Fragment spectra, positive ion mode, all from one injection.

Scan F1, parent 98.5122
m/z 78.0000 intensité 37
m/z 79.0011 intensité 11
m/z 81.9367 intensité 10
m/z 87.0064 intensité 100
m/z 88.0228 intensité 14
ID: No annotation. RT 8.8 min.

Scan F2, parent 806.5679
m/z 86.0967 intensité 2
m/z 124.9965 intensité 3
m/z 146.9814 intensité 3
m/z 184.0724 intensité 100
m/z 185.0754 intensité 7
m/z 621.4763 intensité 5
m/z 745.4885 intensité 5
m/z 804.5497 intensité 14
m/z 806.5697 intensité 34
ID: C46H81NO8P+; most likely C46H80NO8P as [M+H]+. No structure assigned. Class: Glycerophospholipids. (p = 0.94). RT 9.6 min.
Peak assignments: 806.5697 C46H81NO8P+ precursor; 184.0724 C5H15NO4P+

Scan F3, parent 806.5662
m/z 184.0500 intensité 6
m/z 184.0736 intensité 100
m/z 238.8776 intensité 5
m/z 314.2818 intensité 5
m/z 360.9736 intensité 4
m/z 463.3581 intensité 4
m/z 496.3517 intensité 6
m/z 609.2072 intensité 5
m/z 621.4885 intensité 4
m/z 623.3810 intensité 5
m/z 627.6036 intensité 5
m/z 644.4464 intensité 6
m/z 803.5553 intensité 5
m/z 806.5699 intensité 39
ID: [M+H]+ of PC 38:6, C46H80NO8P (rule-based lipid annotation). RT 8.0 min.
Peak assignments: 806.5699 C46H81NO8P+ precursor; 496.3517 C28H51NO4P+; 314.2818 C22H36N+

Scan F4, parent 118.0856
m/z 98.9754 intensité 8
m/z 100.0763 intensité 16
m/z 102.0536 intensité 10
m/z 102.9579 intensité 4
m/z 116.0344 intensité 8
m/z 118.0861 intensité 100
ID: The ion is C5H12NO2+. (p = 0.95). RT 5.5 min.
Peak assignments: 118.0861 C5H12NO2+ precursor; 102.0536 C4H8NO2+ loss of CH4; 100.0763 C5H10NO+ loss of H2O

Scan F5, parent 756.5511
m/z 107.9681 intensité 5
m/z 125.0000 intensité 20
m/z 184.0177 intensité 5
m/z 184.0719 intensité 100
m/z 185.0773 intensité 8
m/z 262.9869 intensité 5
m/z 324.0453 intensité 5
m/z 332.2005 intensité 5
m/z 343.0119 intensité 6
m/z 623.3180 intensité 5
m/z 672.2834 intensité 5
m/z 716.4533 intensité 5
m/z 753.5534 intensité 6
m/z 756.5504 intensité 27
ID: phosphatidylcholine; PC 34:3; C42H78NO8P; [M+H]+. RT 8.5 min.
Peak assignments: 756.5504 C42H79NO8P+ precursor; 184.0719 C5H15NO4P+; 125.0000 C2H6O4P+

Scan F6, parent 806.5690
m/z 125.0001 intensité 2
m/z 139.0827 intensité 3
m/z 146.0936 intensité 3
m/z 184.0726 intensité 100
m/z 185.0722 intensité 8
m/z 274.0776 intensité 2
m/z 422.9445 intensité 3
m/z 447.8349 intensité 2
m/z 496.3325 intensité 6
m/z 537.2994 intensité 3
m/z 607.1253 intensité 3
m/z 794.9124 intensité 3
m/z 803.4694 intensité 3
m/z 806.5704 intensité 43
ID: PC 38:6, C46H80NO8P, [M+H]+; phosphatidylcholine by its class-specific fragments. RT 8.6 min.
Peak assignments: 806.5704 C46H81NO8P+ precursor; 184.0726 C5H15NO4P+

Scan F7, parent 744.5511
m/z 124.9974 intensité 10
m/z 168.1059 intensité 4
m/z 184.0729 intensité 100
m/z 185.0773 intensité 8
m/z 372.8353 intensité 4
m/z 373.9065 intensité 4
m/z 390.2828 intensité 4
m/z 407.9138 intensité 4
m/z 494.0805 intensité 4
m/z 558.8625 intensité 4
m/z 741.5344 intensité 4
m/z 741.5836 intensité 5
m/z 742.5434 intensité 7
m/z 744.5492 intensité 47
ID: The ion is C41H79NO8P+. Class: Glycerophospholipids. (p = 0.92). RT 9.2 min.
Peak assignments: 184.0729 C5H15NO4P+

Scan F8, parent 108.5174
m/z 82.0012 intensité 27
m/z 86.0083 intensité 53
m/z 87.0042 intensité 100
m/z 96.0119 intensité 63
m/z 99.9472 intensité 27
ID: No confident match or formula. RT 8.3 min.

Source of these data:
Acquired on: maXis
Run type: blank
Project: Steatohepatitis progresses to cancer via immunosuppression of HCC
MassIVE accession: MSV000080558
